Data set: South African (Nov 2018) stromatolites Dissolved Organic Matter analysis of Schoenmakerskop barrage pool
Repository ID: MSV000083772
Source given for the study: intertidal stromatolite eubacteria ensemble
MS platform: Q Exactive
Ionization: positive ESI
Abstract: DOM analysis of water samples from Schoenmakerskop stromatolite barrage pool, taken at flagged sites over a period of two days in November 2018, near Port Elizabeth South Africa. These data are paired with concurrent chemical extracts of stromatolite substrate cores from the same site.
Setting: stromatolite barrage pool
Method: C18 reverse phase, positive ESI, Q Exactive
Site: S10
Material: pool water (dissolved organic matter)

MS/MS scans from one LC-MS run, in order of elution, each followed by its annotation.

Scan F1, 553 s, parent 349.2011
tall, > 30 %: [349.1996 [precursor],107.0855 [C8H11+],85.0648 [C5H9O+],247.1327 [C15H19O3+],109.1012 [C8H13+],174.1274,331.1902 [C20H27O4+ (loss of H2O)],135.0803 [C9H11O+],95.0855 [C7H11+],119.0855 [C9H11+],121.1011,93.0699 [C7H9+],125.0961 [C8H13O+],145.1010 [C11H13+],109.0648 [C7H9O+],81.0700 [C6H9+],223.1321 [C13H19O3+],159.1168 [C12H15+]]
Identity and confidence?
Ion formula C20H29O5+; adduct and structure open. Estimated probability 1.00.

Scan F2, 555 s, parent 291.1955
tall, > 30 %: [149.0961 [C10H13O+],207.1379 [C13H19O2+ (loss of C5H8O)],291.1953 [precursor],175.1116 [C12H15O+],233.1536 [C15H21O2+ (loss of C3H6O)]]
medium, 5–30 %: [109.1011 [C8H13+],189.1272 [C13H17O+],215.1431 [C15H19O+ (loss of C3H8O2)],273.1848 [C18H25O2+ (loss of H2O)],83.0492 [C5H7O+],113.0960 [C7H13O+],133.1011 [C10H13+],135.0804 [C9H11O+],95.0855 [C7H11+],141.0909 [C8H13O2+],173.1323 [C13H17+],107.0855 [C8H11+],137.0960 [C9H13O+]]
Which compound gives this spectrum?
Ion formula C18H27O3+; adduct and structure open. Estimated probability 1.00.

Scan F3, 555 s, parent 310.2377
tall, > 30 %: [275.2003 [C18H27O2+ (loss of H2O + NH3)],235.1328,217.1587 [C15H21O+ (loss of C3H11NO2)]]
medium, 5–30 %: [257.1899 [C18H25O+ (loss of 2 H2O + NH3)],95.0855 [C7H11+],113.0960 [C7H13O+],293.1743,119.0855 [C9H11+],159.1167 [C12H15+],199.1479 [C15H19+],137.0960 [C9H13O+],149.0960 [C10H13O+],81.0700 [C6H9+],107.0854 [C8H11+],252.0734,133.1011 [C10H13+],157.1012 [C12H13+],215.1792 [C16H23+ (loss of C2H9NO3)]]
What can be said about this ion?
C18H32NO3+; most likely C18H28O3 as [M+NH4]+. No structure assigned. Estimated probability 0.98.

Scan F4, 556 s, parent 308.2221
tall, > 30 %: [291.1953 [C18H27O3+ (loss of NH3)],149.0961 [C10H13O+],207.1379 [C13H19O2+],233.1536 [C15H21O2+ (loss of C3H9NO)],175.1117 [C12H15O+],273.1848 [C18H25O2+ (loss of H2O + NH3)],215.1431 [C15H19O+ (loss of C3H11NO2)]]
medium, 5–30 %: [189.1273 [C13H17O+],113.0960 [C7H13O+],133.1011 [C10H13+],83.0492 [C5H7O+],173.0961,135.0804 [C9H11O+],95.0855 [C7H11+],161.0961 [C11H13O+],173.1324 [C13H17+],255.1744 [C18H23O+ (loss of 2 H2O + NH3)],159.0805 [C11H11O+]]
Annotation?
Ion formula C18H30NO3+; adduct and structure open. Estimated probability 1.00.

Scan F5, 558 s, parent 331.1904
tall, > 30 %: [331.1895 [precursor],313.1795 [C20H25O3+ (loss of H2O)]]
medium, 5–30 %: [107.0856 [C8H11+],119.0855 [C9H11+],285.1847 [C19H25O2+ (loss of CH2O2)],95.0855 [C7H11+],133.1011 [C10H13+],93.0698 [C7H9+],121.1011,81.0700 [C6H9+],105.0699 [C8H9+],145.1011 [C11H13+],109.1012 [C8H13+],271.1691 [C18H23O2+ (loss of C2H4O2)],135.0804 [C9H11O+],157.1012 [C12H13+],161.0960 [C11H13O+],295.1691 [C20H23O2+ (loss of 2 H2O)]]
What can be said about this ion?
Ion formula C20H27O4+; adduct and structure open. Estimated probability 1.00.

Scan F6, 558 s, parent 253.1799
tall, > 30 %: [235.1692 [C15H23O2+ (loss of H2O)],207.1742 [C14H23O+ (loss of CH2O2)]]
medium, 5–30 %: [189.1636 [C14H21+ (loss of CH2O2 + H2O)],217.1586 [C15H21O+ (loss of 2 H2O)],133.1011 [C10H13+],165.0909 [C10H13O2+ (loss of C5H12O)],119.0855 [C9H11+],161.0960,147.1167 [C11H15+],95.0854 [C7H11+]]
short, ≤ 5 %: [109.1011 [C8H13+],179.1066 [C11H15O2+ (loss of C4H10O)],105.0698 [C8H9+],253.1797 [precursor],107.0855 [C8H11+]]
Which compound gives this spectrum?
C15H25O3+; most likely C15H24O3 as [M+H]+. No structure assigned. Estimated probability 0.92.

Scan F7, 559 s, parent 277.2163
tall, > 30 %: [259.2057 [C18H27O+ (loss of H2O)],149.0233,277.2162 [precursor],177.1273 [C12H17O+],189.1272 [C13H17O+ (loss of C5H12O)],163.1116 [C11H15O+],107.0855 [C8H11+],203.1429 [C14H19O+ (loss of C4H10O)]]
medium, 5–30 %: [121.1011,119.0854 [C9H11+],133.1010 [C10H13+],93.0698 [C7H9+],217.1587 [C15H21O+ (loss of C3H8O)],105.0698 [C8H9+],161.0960 [C11H13O+],95.0855 [C7H11+],185.1324,259.1698]
Identity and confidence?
Ion formula C18H29O2+; adduct and structure open. Estimated probability 1.00.
Candidates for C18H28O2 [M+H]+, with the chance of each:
  4% CC1=C2CC3CCC(CCCCO)C2(CC1=O)C3(C)C
  3% CC1=CC(=O)CC2C1(C)CCC1CC(C)(O)CCC12C
  3% Bolandiol, CC12CCC3C4CCC(O)C=C4CCC3C1CCC2O
  90% none of these

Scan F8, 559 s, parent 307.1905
tall, > 30 %: [109.1011 [C8H13+],307.1903 [precursor],234.1613 [C15H22O2+•],289.1798 [C18H25O3+ (loss of H2O)],191.1428 [C13H19O+],133.1010 [C10H13+],219.1379 [C14H19O2+ (loss of C4H8O2)],95.0855 [C7H11+],175.1117 [C12H15O+]]
medium, 5–30 %: [107.0854 [C8H11+],271.1690 [C18H23O2+ (loss of 2 H2O)],233.1536 [C15H21O2+ (loss of C3H6O2)],119.0854 [C9H11+],247.1691 [C16H23O2+ (loss of C2H4O2)],81.0700 [C6H9+],121.1010,99.0440 [C5H7O2+],93.0698 [C7H9+]]
Identity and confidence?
Ion formula C18H27O4+; adduct and structure open. Estimated probability 1.00.
Candidates, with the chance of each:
  6% Hymeglusin, CC(=CC(=O)O)C=C(C)CC(C)CCCCC1OC(=O)C1CO as [M+H-H2O]+
  4% Libertalide N, CC1CCC2C(C1)CC1OCC(=CC=O)C(=O)C2(C)C1(C)O as [M+H]+
  90% none of these

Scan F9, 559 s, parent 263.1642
tall, > 30 %: [83.0856 [C6H11+],109.0648 [C7H9O+],107.0855 [C8H11+],263.1634 [precursor],245.1535 [C16H21O2+ (loss of H2O)],137.0596 [C8H9O2+]]
medium, 5–30 %: [181.1221 [C11H17O2+ (loss of C5H6O)],81.0700 [C6H9+],93.0699 [C7H9+],139.1116 [C9H15O+],203.1429 [C14H19O+ (loss of C2H4O2)],111.0804 [C7H11O+],221.1534 [C14H21O2+ (loss of C2H2O)],159.1168 [C12H15+],95.0855 [C7H11+],205.1223 [C13H17O2+ (loss of C3H6O)],125.0960 [C8H13O+],153.0909 [C9H13O2+]]
Annotation?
Ion formula C16H23O3+; adduct and structure open. Estimated probability 1.00.

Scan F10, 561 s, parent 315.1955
tall, > 30 %: [315.1945 [precursor],297.1845 [C20H25O2+ (loss of H2O)],95.0854 [C7H11+],175.1116 [C12H15O+],189.1272 [C13H17O+],135.0803 [C9H11O+]]
medium, 5–30 %: [201.1271 [C14H17O+],123.0803 [C8H11O+],279.1740 [C20H23O+ (loss of 2 H2O)],269.1898 [C19H25O+ (loss of CH2O2)],177.1272 [C12H17O+],120.0569 [C8H8O+•],109.1011 [C8H13+],93.0698 [C7H9+],139.0752 [C8H11O2+],171.1166 [C13H15+],107.0854 [C8H11+],119.0855 [C9H11+]]
Annotation?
Ion formula C20H27O3+; adduct and structure open. Estimated probability 1.00.

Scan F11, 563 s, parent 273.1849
tall, > 30 %: [273.1847 [precursor],189.1272 [C13H17O+ (loss of C5H8O)]]
medium, 5–30 %: [231.1742 [C16H23O+ (loss of C2H2O)],119.0490 [C8H7O+],255.1741 [C18H23O+ (loss of H2O)],171.1167 [C13H15+],175.1116 [C12H15O+ (loss of C6H10O)],191.1427 [C13H19O+ (loss of C5H6O)],215.1430 [C15H19O+ (loss of C3H6O)],157.1011 [C12H13+],213.1635 [C16H21+ (loss of C2H4O2)],185.0960 [C13H13O+ (loss of C5H12O)],199.1115 [C14H15O+ (loss of C4H10O)],237.1636 [C18H21+ (loss of 2 H2O)],231.1394]
short, ≤ 5 %: [111.0803 [C7H11O+],135.0803 [C9H11O+],197.1322 [C15H17+ (loss of C3H8O2)]]
Which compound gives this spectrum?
Ion formula C18H25O2+; adduct and structure open. Estimated probability 0.99.

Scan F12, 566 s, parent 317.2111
tall, > 30 %: [271.2054 [C19H27O+ (loss of CH2O2)],187.1116 [C13H15O+],317.2102 [precursor]]
medium, 5–30 %: [233.1171 [C14H17O3+ (loss of C6H12)],215.1430 [C15H19O+],229.1586 [C16H21O+ (loss of C4H8O2)],135.0803 [C9H11O+],109.1011 [C8H13+],201.1272 [C14H17O+],299.2001 [C20H27O2+ (loss of H2O)]]
short, ≤ 5 %: [159.1167 [C12H15+]]
Which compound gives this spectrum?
Ion formula C20H29O3+; adduct and structure open. Estimated probability 1.00.

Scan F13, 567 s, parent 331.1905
tall, > 30 %: [331.1903 [precursor],313.1805 [C20H25O3+ (loss of H2O)],107.0854 [C8H11+]]
medium, 5–30 %: [109.1011 [C8H13+],119.0854 [C9H11+],285.1843 [C19H25O2+ (loss of CH2O2)],145.1010 [C11H13+],95.0854 [C7H11+],121.1011,105.0698 [C8H9+],133.1010 [C10H13+],151.0752,93.0698 [C7H9+],81.0699 [C6H9+],135.0803 [C9H11O+],109.0647 [C7H9O+],271.1699 [C18H23O2+ (loss of C2H4O2)],159.1167 [C12H15+]]
What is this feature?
Level 3: related to the [M+H]+ ion of 3,8,12,16-tetramethyl-7,18-dioxatricyclo[13.3.0.06,8]octadeca-2,11,15-trien-17-one, CC1=CCCC2(C)OC2CCC(C)=CC2OC(=O)C(C)=C2CC1, with +O -H2 (+13.9793 Da). So [M+H]+ of C20H26O4. The link is tentative.

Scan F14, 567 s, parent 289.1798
tall, > 30 %: [149.0596 [C9H9O2+],289.1799 [precursor],271.1691 [C18H23O2+ (loss of H2O)]]
medium, 5–30 %: [191.1065 [C12H15O2+ (loss of C6H10O)],121.1011,149.0959 [C10H13O+],189.1273 [C13H17O+],229.1586 [C16H21O+ (loss of C2H4O2)],109.0648 [C7H9O+],107.0855 [C8H11+],145.1011 [C11H13+],109.1012 [C8H13+],93.0698 [C7H9+],95.0855 [C7H11+],173.0960 [C12H13O+],187.1117 [C13H15O+],135.0803 [C9H11O+],119.0854 [C9H11+]]
Which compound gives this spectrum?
Ion formula C18H25O3+; adduct and structure open. Estimated probability 1.00.

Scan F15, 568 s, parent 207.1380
tall, > 30 %: [149.0959 [C10H13O+ (loss of C3H6O)],107.0854 [C8H11+],85.0648 [C5H9O+]]
medium, 5–30 %: [147.1167 [C11H15+ (loss of C2H4O2)],95.0490 [C6H7O+],207.1377 [precursor],121.1010,131.0854 [C10H11+ (loss of C3H8O2)],189.1272 [C13H17O+ (loss of H2O)],93.0698 [C7H9+],111.0803 [C7H11O+ (loss of C6H8O)],105.0698 [C8H9+],119.0854 [C9H11+ (loss of C4H8O2)]]
short, ≤ 5 %: [109.0647 [C7H9O+ (loss of C6H10O)],91.0541 [C7H7+],123.0803 [C8H11O+ (loss of C5H8O)],137.0959 [C9H13O+ (loss of C4H6O)],165.1273 [C11H17O+ (loss of C2H2O)]]
Best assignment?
Ion formula C13H19O2+; adduct and structure open. Estimated probability 1.00.

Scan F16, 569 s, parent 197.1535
tall, > 30 %: [141.0908 [C8H13O2+ (loss of C4H8)],123.0803 [C8H11O+ (loss of C4H10O)],95.0855 [C7H11+]]
medium, 5–30 %: [197.1533 [precursor],99.0804 [C6H11O+ (loss of C6H10O)],81.0700 [C6H9+]]
Identity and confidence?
Ion formula C12H21O2+; adduct and structure open. Estimated probability 1.00.

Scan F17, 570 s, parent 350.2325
tall, > 30 %: [218.1903 [C15H24N+],115.0389 [C5H7O3+],165.1273 [C11H17O+],91.0542 [C7H7+],315.1949 [C20H27O3+ (loss of H2O + NH3)],105.0698 [C8H9+]]
medium, 5–30 %: [117.0697 [C9H9+],332.2230,131.0854 [C10H11+],100.0392 [C4H6NO2+],318.2064 [C19H28NO3+ (loss of CH4O)],119.0854 [C9H11+],333.2053 [C20H29O4+ (loss of NH3)],109.1011 [C8H13+],297.1843 [C20H25O2+ (loss of 2 H2O + NH3)],145.1010 [C11H13+],107.0854 [C8H11+],120.0808 [C8H10N+]]
What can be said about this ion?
Ion formula C20H32NO4+; adduct and structure open. Estimated probability 1.00.

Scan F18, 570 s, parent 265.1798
tall, > 30 %: [247.1692 [C16H23O2+ (loss of H2O)],265.1797 [precursor]]
medium, 5–30 %: [145.1010 [C11H13+],159.1168 [C12H15+],201.1636 [C15H21+ (loss of CH2O2 + H2O)],191.1065 [C12H15O2+ (loss of C4H10O)],205.1222 [C13H17O2+ (loss of C3H8O)],119.0854 [C9H11+],131.0854 [C10H11+],219.1742 [C15H23O+ (loss of CH2O2)],133.1010 [C10H13+],107.0855 [C8H11+],95.0855 [C7H11+],81.0700 [C6H9+],163.1116 [C11H15O+],109.1012 [C8H13+],121.1011,105.0698 [C8H9+]]
Which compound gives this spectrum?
Ion formula C16H25O3+; adduct and structure open. Estimated probability 1.00.

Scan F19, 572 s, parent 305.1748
tall, > 30 %: [305.1740 [precursor],109.1011 [C8H13+],287.1641 [C18H23O3+ (loss of H2O)],121.1011,107.0854 [C8H11+],245.1536 [C16H21O2+ (loss of C2H4O2)],95.0855 [C7H11+],163.1116 [C11H15O+],81.0700 [C6H9+],93.0698 [C7H9+],109.0647 [C7H9O+],119.0854 [C9H11+],273.1848,287.2001,105.0698 [C8H9+],133.1010 [C10H13+],159.1167 [C12H15+],145.1011 [C11H13+]]
Which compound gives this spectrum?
Ion formula C18H25O4+; adduct and structure open. Estimated probability 1.00.

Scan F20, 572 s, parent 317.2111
tall, > 30 %: [317.2109 [precursor],109.1011 [C8H13+],137.0960 [C9H13O+],119.0855 [C9H11+],107.0855 [C8H11+]]
medium, 5–30 %: [299.2010 [C20H27O2+ (loss of H2O)],151.0753 [C9H11O2+],151.1116 [C10H15O+],95.0855 [C7H11+],161.0960 [C11H13O+],189.1272 [C13H17O+],81.0700 [C6H9+],93.0698 [C7H9+],187.1116 [C13H15O+],121.1011,145.1010 [C11H13+],271.2059 [C19H27O+ (loss of CH2O2)],133.1010 [C10H13+]]
What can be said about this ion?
Ion formula C20H29O3+; adduct and structure open. Estimated probability 1.00.

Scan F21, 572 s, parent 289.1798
tall, > 30 %: [231.1378 [C15H19O2+ (loss of C3H6O)],175.0751 [C11H11O2+]]
medium, 5–30 %: [137.0959 [C9H13O+],289.1795 [precursor],205.1221 [C13H17O2+ (loss of C5H8O)]]
What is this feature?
Ion formula C18H25O3+; adduct and structure open. Estimated probability 1.00.

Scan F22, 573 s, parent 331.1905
tall, > 30 %: [331.1895 [precursor],313.1792 [C20H25O3+ (loss of H2O)],107.0854 [C8H11+],161.0960 [C11H13O+],271.1691 [C18H23O2+ (loss of C2H4O2)],109.1011 [C8H13+],185.1322 [C14H17+]]
medium, 5–30 %: [285.1845 [C19H25O2+ (loss of CH2O2)],95.0854 [C7H11+],119.0855 [C9H11+],145.1010 [C11H13+],211.1479 [C16H19+],81.0700 [C6H9+],121.1010,135.0802 [C9H11O+],133.1011 [C10H13+],93.0698 [C7H9+],151.1116 [C10H15O+]]
Best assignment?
Ion formula C20H27O4+; adduct and structure open. Estimated probability 1.00.

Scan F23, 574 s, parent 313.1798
tall, > 30 %: [313.1791 [precursor],159.0804 [C11H11O+],295.1688 [C20H23O2+ (loss of H2O)],135.0803 [C9H11O+],211.1116 [C15H15O+],107.0855 [C8H11+]]
medium, 5–30 %: [161.0960 [C11H13O+],187.1115 [C13H15O+],131.0854 [C10H11+],137.0960 [C9H13O+],253.1583 [C18H21O+ (loss of C2H4O2)],160.0882 [C11H12O+•],149.0960 [C10H13O+],133.1010 [C10H13+],267.1740 [C19H23O+ (loss of CH2O2)],229.1222 [C15H17O2+ (loss of C5H8O)],95.0854 [C7H11+],99.0803 [C6H11O+]]
Best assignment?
Ion formula C20H25O3+; adduct and structure open. Estimated probability 1.00.

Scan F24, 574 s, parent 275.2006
tall, > 30 %: [257.1898 [C18H25O+ (loss of H2O)],275.2003 [precursor],239.1793 [C18H23+ (loss of 2 H2O)],95.0854 [C7H11+],119.0854 [C9H11+],173.1324 [C13H17+],183.1167]
medium, 5–30 %: [199.1479 [C15H19+ (loss of C3H8O2)],145.1010 [C11H13+],175.1480 [C13H19+],157.1011 [C12H13+],135.0803 [C9H11O+],159.1167 [C12H15+],105.0698 [C8H9+],133.1011 [C10H13+],197.1322 [C15H17+ (loss of C3H10O2)],147.1167 [C11H15+],109.1011 [C8H13+]]
Annotation?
Ion formula C18H27O2+; adduct and structure open. Estimated probability 1.00.

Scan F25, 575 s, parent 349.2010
tall, > 30 %: [151.1117 [C10H15O+],123.1167 [C9H15+],349.1999 [precursor],331.1902 [C20H27O4+ (loss of H2O)]]
medium, 5–30 %: [81.0700 [C6H9+],109.1012 [C8H13+],263.1276 [C15H19O4+ (loss of C5H10O)],97.0284 [C5H5O2+],107.0854 [C8H11+],95.0855 [C7H11+],121.1010,151.0754 [C9H11O2+],93.0698 [C7H9+],105.0699 [C8H9+],119.0855 [C9H11+],109.0648 [C7H9O+],319.0600,133.1010 [C10H13+]]
Annotation?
Ion formula C20H29O5+; adduct and structure open. Estimated probability 1.00.

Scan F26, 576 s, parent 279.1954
tall, > 30 %: [279.1953 [precursor],233.1535 [C15H21O2+ (loss of C2H6O)]]
medium, 5–30 %: [223.1328 [C13H19O3+ (loss of C4H8)],261.1848 [C17H25O2+ (loss of H2O)],177.0908 [C11H13O2+],95.0854 [C7H11+],205.1221 [C13H17O2+ (loss of C4H10O)],81.0700 [C6H9+]]
short, ≤ 5 %: [109.1011 [C8H13+],151.1116 [C10H15O+],121.1010,119.0854 [C9H11+],159.1167 [C12H15+],107.0854 [C8H11+],95.0491 [C6H7O+],233.1908 [C16H25O+ (loss of CH2O2)],261.1492,93.0698 [C7H9+]]
Which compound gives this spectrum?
C17H27O3+; most likely C17H26O3 as [M+H]+. No structure assigned. Estimated probability 0.89.

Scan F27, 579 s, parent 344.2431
tall, > 30 %: [86.0965 [C5H12N+],298.2376 [C17H32NO3+ (loss of CH2O2)]]
medium, 5–30 %: [149.1324 [C11H17+],132.1018 [C6H14NO2+],230.1751 [C12H24NO3+],95.0855 [C7H11+],81.0700 [C6H9+],167.1430 [C11H19O+],194.1538 [C12H20NO+],280.2270 [C17H30NO2+ (loss of CH2O2 + H2O)],93.0699 [C7H9+]]
short, ≤ 5 %: [107.0855 [C8H11+],212.1645 [C12H22NO2+]]
What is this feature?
C18H34NO5+; most likely C18H33NO5 as [M+H]+. No structure assigned. Class: Carboxylic acids and derivatives. Estimated probability 0.96.

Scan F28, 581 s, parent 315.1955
tall, > 30 %: [315.1947 [precursor],297.1844 [C20H25O2+ (loss of H2O)],109.1011 [C8H13+]]
medium, 5–30 %: [175.1116 [C12H15O+],189.1272 [C13H17O+],135.0802 [C9H11O+],119.0854 [C9H11+],93.0698 [C7H9+],95.0855 [C7H11+],107.0854 [C8H11+],121.1011,255.1743 [C18H23O+ (loss of C2H4O2)],133.1011 [C10H13+],157.1011 [C12H13+],81.0700 [C6H9+],105.0698 [C8H9+],269.1895 [C19H25O+ (loss of CH2O2)],145.1010 [C11H13+]]
Annotation?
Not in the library, but it fragments like medrysone (CC(=O)C1CCC2C3CC(C)=C4CC(=O)CCC4(C)C3C(O)CC12C) offset by -30.0470 = -C2H6. Ion C20H27O3+, neutral C20H26O3. The scaffold is a hypothesis.

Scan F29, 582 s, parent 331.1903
tall, > 30 %: [331.1898 [precursor],233.1535 [C15H21O2+ (loss of C5H6O2)],313.1795 [C20H25O3+ (loss of H2O)],191.1428 [C13H19O+],121.1011]
medium, 5–30 %: [107.0855 [C8H11+],234.1613 [C15H22O2+•],109.1011 [C8H13+],111.0440 [C6H7O2+],95.0855 [C7H11+],119.0854 [C9H11+],145.1011 [C11H13+],133.1010 [C10H13+],93.0699 [C7H9+],271.1692 [C18H23O2+ (loss of C2H4O2)],215.1429 [C15H19O+],81.0700 [C6H9+],135.0803 [C9H11O+]]
Best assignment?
Ion formula C20H27O4+; adduct and structure open. Estimated probability 0.99.
